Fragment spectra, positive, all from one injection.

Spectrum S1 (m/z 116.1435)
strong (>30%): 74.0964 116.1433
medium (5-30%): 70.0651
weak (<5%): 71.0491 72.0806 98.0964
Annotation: Ion C7H18N+, likely [M+H]+ of C7H17N; structure open. Likely class: Organonitrogen compounds. It comes off at 1.3 min.
Peaks:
- 72.0806: C4H10N+ loss of C3H8
- 74.0964: C4H12N+ loss of C3H6
- 116.1433: precursor
Chance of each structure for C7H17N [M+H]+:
- 0.09 N,N-diethylpropan-2-amine, CCN(CC)C(C)C
- 0.08 N-methyl-N-propan-2-ylpropan-2-amine, CC(C)N(C)C(C)C
- 0.06 CCCN(CC)CC
- 0.04 methanidyl(dipropyl)azanium, [CH2-][NH+](CCC)CCC
- 0.73 not listed

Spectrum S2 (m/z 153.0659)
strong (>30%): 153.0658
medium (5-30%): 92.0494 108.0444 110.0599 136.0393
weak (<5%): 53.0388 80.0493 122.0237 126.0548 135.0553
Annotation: Best structure, with high confidence: N1-Methyl-2-pyridone-5-carboxamide, Cn1cc(C(N)=O)ccc1=O (C7H8N2O2, [M+H]+). It comes off at 1.3 min.
Peaks:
- 53.0388: C4H5+ loss of C3H4N2O2
- 80.0493: C5H6N+ loss of C2H3NO2
- 92.0494: C6H6N+ loss of CH3NO2
- 108.0444: C6H6NO+ loss of CH3NO
- 110.0599: C6H8NO+ loss of HNCO
- 122.0237: C6H4NO2+ loss of CH5N
- 126.0548: C6H8NO2+ loss of HCN
- 135.0553: C7H7N2O+ loss of H2O
- 136.0393: C7H6NO2+ loss of NH3
- 153.0658: precursor
Chance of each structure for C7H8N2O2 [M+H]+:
- 0.93 N1-Methyl-2-pyridone-5-carboxamide, Cn1cc(C(N)=O)ccc1=O
- 0.07 not listed

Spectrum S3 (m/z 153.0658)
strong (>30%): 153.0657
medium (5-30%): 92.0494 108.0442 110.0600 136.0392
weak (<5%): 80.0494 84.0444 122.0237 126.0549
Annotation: Best structure, with high confidence: N1-Methyl-2-pyridone-5-carboxamide, Cn1cc(C(N)=O)ccc1=O (C7H8N2O2, [M+H]+). Likely class: Pyridines and derivatives. It comes off at 1.2 min.
Peaks:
- 80.0494: C5H6N+ loss of C2H3NO2
- 84.0444: C4H6NO+ loss of C3H3NO
- 92.0494: C6H6N+ loss of CH3NO2
- 108.0442: C6H6NO+ loss of CH3NO
- 110.0600: C6H8NO+ loss of HNCO
- 122.0237: C6H4NO2+ loss of CH5N
- 126.0549: C6H8NO2+ loss of HCN
- 136.0392: C7H6NO2+ loss of NH3
- 153.0657: precursor
Chance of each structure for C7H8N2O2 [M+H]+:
- 0.94 N1-Methyl-2-pyridone-5-carboxamide, Cn1cc(C(N)=O)ccc1=O
- 0.06 not listed

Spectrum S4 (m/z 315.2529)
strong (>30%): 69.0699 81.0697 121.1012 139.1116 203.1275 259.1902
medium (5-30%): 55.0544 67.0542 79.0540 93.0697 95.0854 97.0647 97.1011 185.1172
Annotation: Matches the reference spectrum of Dibutyl sebacate. Formula C18H34O4, ion [M+H]+, structure CCCCOC(=O)CCCCCCCCC(=O)OCCCC. It comes off at 1.2 min.
Peaks:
- 55.0544: C4H7+
- 67.0542: C5H7+
- 69.0699: C5H9+
- 79.0540: C6H7+
- 81.0697: C6H9+
- 93.0697: C7H9+
- 95.0854: C7H11+
- 97.0647: C6H9O+
- 97.1011: C7H13+
- 121.1012: C9H13+ loss of C9H22O4
- 139.1116: C9H15O+ loss of C9H20O3
- 185.1172: C10H17O3+ loss of C8H18O
- 203.1275: C10H19O4+ loss of C8H16
- 259.1902: C14H27O4+ from *OC(=O)CCCCCCCCC(=O)OCCCC

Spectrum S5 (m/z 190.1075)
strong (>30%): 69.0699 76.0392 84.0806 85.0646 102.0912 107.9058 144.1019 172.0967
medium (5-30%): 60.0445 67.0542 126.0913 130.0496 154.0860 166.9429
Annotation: The ion is C8H16NO4+. It comes off at 1.3 min.
Peaks:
- 60.0445: C2H6NO+ loss of C6H10O3
- 67.0542: C5H7+ loss of C3H9NO4
- 69.0699: C5H9+ loss of C3H7NO4
- 76.0392: C2H6NO2+ loss of C6H10O2
- 84.0806: C5H10N+ loss of C3H6O4
- 85.0646: C5H9O+ loss of C3H7NO3
- 102.0912: C5H12NO+ loss of C3H4O3
- 126.0913: C7H12NO+ loss of CH2O2 + H2O
- 130.0496: C5H8NO3+ loss of C3H8O
- 144.1019: C7H14NO2+ loss of CH2O2
- 154.0860: C8H12NO2+ loss of 2 H2O
- 172.0967: C8H14NO3+ loss of H2O

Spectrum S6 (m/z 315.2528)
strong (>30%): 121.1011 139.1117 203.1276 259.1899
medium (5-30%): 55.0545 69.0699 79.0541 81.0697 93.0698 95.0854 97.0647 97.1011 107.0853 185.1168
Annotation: Level 2: Dibutyl sebacate | C18H34O4 | [M+H]+ | CCCCOC(=O)CCCCCCCCC(=O)OCCCC Regioisomers cannot be ruled out by MS2. It comes off at 1.3 min.
Peaks:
- 55.0545: C4H7+
- 69.0699: C5H9+
- 79.0541: C6H7+
- 81.0697: C6H9+
- 93.0698: C7H9+
- 95.0854: C7H11+
- 97.0647: C6H9O+
- 97.1011: C7H13+
- 107.0853: C8H11+
- 121.1011: C9H13+ loss of C9H22O4
- 139.1117: C9H15O+ loss of C9H20O3
- 185.1168: C10H17O3+ loss of C8H18O
- 203.1276: C10H19O4+ loss of C8H16
- 259.1899: C14H27O4+ from *OC(=O)CCCCCCCCC(=O)OCCCC

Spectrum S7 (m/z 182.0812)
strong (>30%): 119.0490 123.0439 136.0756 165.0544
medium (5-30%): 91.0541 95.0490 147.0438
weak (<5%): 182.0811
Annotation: The ion is C9H12NO3+. It comes off at 1.2 min.
Peaks:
- 91.0541: C7H7+ loss of C2H5NO3
- 95.0490: C6H7O+ loss of C3H5NO2
- 119.0490: C8H7O+ loss of CH5NO2
- 123.0439: C7H7O2+ loss of C2H5NO
- 136.0756: C8H10NO+ loss of CH2O2
- 147.0438: C9H7O2+ loss of H2O + NH3
- 165.0544: C9H9O3+ loss of NH3
- 182.0811: precursor

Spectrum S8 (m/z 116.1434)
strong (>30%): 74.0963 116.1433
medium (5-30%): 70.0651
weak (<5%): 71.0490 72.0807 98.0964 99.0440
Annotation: Ion C7H18N+, likely [M+H]+ of C7H17N; structure open. Likely class: Organonitrogen compounds. It comes off at 1.3 min.
Peaks:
- 72.0807: C4H10N+ loss of C3H8
- 74.0963: C4H12N+ loss of C3H6
- 116.1433: precursor
Chance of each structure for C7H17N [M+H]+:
- 0.09 N,N-diethylpropan-2-amine, CCN(CC)C(C)C
- 0.08 N-methyl-N-propan-2-ylpropan-2-amine, CC(C)N(C)C(C)C
- 0.06 CCCN(CC)CC
- 0.04 methanidyl(dipropyl)azanium, [CH2-][NH+](CCC)CCC
- 0.73 not listed

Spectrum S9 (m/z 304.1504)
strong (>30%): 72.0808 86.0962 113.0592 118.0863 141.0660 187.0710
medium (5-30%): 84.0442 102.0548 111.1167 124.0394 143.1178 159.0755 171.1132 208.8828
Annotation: Ion C12H22N3O6+, likely [M+H]+ of C12H21N3O6; structure open. It comes off at 1.3 min.
Peaks:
- 72.0808: C4H10N+
- 84.0442: C4H6NO+
- 86.0962: C5H12N+
- 102.0548: C4H8NO2+
- 111.1167: C8H15+ loss of C4H7N3O6
- 113.0592: C6H9O2+ loss of C6H13N3O4
- 118.0863: C5H12NO2+ loss of C7H10N2O4
- 124.0394: C6H6NO2+ loss of C6H16N2O4
- 141.0660: C6H9N2O2+ loss of C6H13NO4
- 143.1178: C7H15N2O+ loss of C5H7NO5
- 159.0755: C6H11N2O3+ loss of C6H11NO3
- 171.1132: C8H15N2O2+ loss of C4H7NO4
- 187.0710: C7H11N2O4+ loss of C5H11NO2

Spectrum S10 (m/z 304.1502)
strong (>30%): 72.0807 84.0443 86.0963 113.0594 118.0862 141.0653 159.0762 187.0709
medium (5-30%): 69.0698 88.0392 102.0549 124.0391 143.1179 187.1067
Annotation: Ion C12H22N3O6+, likely [M+H]+ of C12H21N3O6; structure open. It comes off at 1.2 min.
Peaks:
- 69.0698: C5H9+
- 72.0807: C4H10N+
- 84.0443: C4H6NO+
- 86.0963: C5H12N+
- 88.0392: C3H6NO2+
- 102.0549: C4H8NO2+
- 113.0594: C6H9O2+ loss of C6H13N3O4
- 118.0862: C5H12NO2+ loss of C7H10N2O4
- 124.0391: C6H6NO2+ loss of C6H16N2O4
- 141.0653: C6H9N2O2+ loss of C6H13NO4
- 143.1179: C7H15N2O+ loss of C5H7NO5
- 159.0762: C6H11N2O3+ loss of C6H11NO3
- 187.0709: C7H11N2O4+ loss of C5H11NO2
Chance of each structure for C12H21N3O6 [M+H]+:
- 0.10 Val-Ala-Asp, CC(NC(=O)C(N)C(C)C)C(=O)NC(CC(=O)O)C(=O)O
- 0.04 Gly-Ile-Asp, CCC(C)C(NC(=O)CN)C(=O)NC(CC(=O)O)C(=O)O
- 0.86 not listed

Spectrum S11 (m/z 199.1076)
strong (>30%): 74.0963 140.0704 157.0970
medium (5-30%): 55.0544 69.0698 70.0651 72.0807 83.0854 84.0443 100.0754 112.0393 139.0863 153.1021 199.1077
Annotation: The ion is C9H15N2O3+. It comes off at 1.3 min.
Peaks:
- 55.0544: C4H7+ loss of C5H8N2O3
- 69.0698: C5H9+ loss of C4H6N2O3
- 70.0651: C4H8N+ loss of C5H7NO3
- 72.0807: C4H10N+ loss of C5H5NO3
- 74.0963: C4H12N+ loss of C5H3NO3
- 83.0854: C6H11+ loss of C3H4N2O3
- 84.0443: C4H6NO+ loss of C5H9NO2
- 100.0754: C5H10NO+ loss of C4H5NO2
- 112.0393: C5H6NO2+ loss of C4H9NO
- 139.0863: C7H11N2O+ loss of C2H4O2
- 140.0704: C7H10NO2+ loss of C2H5NO
- 153.1021: C8H13N2O+ loss of CH2O2
- 157.0970: C7H13N2O2+ loss of C2H2O
- 199.1077: precursor

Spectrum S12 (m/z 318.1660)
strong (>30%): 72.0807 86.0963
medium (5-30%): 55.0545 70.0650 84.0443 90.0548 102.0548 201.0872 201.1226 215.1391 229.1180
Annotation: Ion C13H24N3O6+, likely [M+H]+ of C13H23N3O6; structure open. It comes off at 1.2 min.
Peaks:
- 55.0545: C4H7+
- 70.0650: C4H8N+
- 72.0807: C4H10N+
- 84.0443: C4H6NO+
- 86.0963: C5H12N+
- 90.0548: C3H8NO2+
- 102.0548: C4H8NO2+
- 201.0872: C8H13N2O4+ loss of C5H11NO2
- 201.1226: C9H17N2O3+ loss of C4H7NO3
- 215.1391: C10H19N2O3+ loss of C3H5NO3
- 229.1180: C10H17N2O4+ loss of C3H7NO2

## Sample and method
Source: Mus musculus
MS platform: Q Exactive
Study: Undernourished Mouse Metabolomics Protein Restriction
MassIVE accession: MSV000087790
